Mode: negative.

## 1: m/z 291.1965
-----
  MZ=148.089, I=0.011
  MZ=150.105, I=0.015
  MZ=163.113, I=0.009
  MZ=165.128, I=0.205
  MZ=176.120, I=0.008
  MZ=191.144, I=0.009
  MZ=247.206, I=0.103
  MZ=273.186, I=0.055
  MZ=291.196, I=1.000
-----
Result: C18H27O3-; most likely C18H28O3 as [M-H]-. No structure assigned. Likely class: Fatty Acyls. (p = 0.99). Energy setting: 27.5.
Assigned peaks: 291.196 C18H27O3- (precursor); 273.186 C18H25O2- (H2O lost); 247.206 C17H27O- (CO2 lost); 191.144 C13H19O-; 165.128 C11H17O-; 163.113 C11H15O-
Ranked candidates for C18H28O3 [M-H]-: 8-[3-oxo-2-[(E)-pent-2-enyl]cyclopenten-1-yl]octanoic acid, CCC=CCC1=C(CCCCCCCC(=O)O)CCC1=O: 0.28; 10-OPDA, CCC=CCC1C=CC(=O)C1CCCCCCCC(=O)O: 0.12; CCCCC=CC1CCC(=O)C1CC=CCCCC(=O)O: 0.04; none of these: 0.56

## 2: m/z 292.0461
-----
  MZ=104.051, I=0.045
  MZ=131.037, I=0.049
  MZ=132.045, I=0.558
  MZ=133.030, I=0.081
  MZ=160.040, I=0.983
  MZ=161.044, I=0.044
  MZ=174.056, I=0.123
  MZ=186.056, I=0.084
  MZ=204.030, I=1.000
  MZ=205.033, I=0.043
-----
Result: C13H10NO7-; most likely C13H11NO7 as [M-H]-. No structure assigned. (p = 0.98). Energy setting: 27.5.
Assigned peaks: 204.030 C10H6NO4- (C3H4O3 lost); 186.056 C11H8NO2-; 174.056 C10H8NO2-; 160.040 C9H6NO2-; 133.030 C8H5O2-; 132.045 C8H6NO-; 104.051 C7H6N-
Ranked candidates for C13H11NO7 [M-H]-: O=C(OCC(O)C(=O)O)c1nc2ccccc2c(O)c1O (in silico): 0.07; O=C(OC(CO)C(=O)O)c1cc(O)nc2c(O)cccc12 (in silico): 0.05; none of these: 0.88

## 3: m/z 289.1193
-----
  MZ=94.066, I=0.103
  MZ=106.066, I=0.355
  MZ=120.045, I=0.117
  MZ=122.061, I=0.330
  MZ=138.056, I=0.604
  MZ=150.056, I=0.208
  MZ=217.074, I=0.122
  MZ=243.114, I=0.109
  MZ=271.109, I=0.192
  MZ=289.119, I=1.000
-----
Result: Ion formula C15H17N2O4-; adduct and structure open. (p = 1.00). Energy setting: 27.5.
Assigned peaks: 289.119 C15H17N2O4- (precursor); 271.109 C15H15N2O3- (H2O lost); 243.114 C14H15N2O2- (CH2O2 lost); 217.074 C12H11NO3-•; 150.056 C8H8NO2-; 138.056 C7H8NO2-; 122.061 C7H8NO-; 120.045 C7H6NO-; 106.066 C7H8N-; 94.066 C6H8N-

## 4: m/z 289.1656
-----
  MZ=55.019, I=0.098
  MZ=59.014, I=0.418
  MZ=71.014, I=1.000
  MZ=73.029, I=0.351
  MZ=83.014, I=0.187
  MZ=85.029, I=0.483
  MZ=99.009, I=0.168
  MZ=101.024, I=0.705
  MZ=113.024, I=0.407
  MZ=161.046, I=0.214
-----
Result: C14H25O6-; most likely C14H26O6 as [M-H]-. No structure assigned. (p = 0.94). Energy setting: 27.5.
Assigned peaks: 161.046 C6H9O5-; 113.024 C5H5O3-; 101.024 C4H5O3-; 99.009 C4H3O3-; 85.029 C4H5O2-; 83.014 C4H3O2-; 73.029 C3H5O2-; 71.014 C3H3O2-; 59.014 C2H3O2-; 55.019 C3H3O-

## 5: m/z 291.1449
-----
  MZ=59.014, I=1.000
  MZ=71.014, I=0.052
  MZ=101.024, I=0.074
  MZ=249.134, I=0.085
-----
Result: Ion formula C13H23O7-; adduct and structure open. Likely class: Fatty Acyls. (p = 1.00). Energy setting: 27.5.
Assigned peaks: 249.134 C11H21O6- (C2H2O lost); 101.024 C4H5O3-; 71.014 C3H3O2-; 59.014 C2H3O2-

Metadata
Source given for the study: Erythrina variegata
Acquired on: Q Exactive
Project: Reference metabolome of Erythrina variegata, several tissues, redundant spectra removed
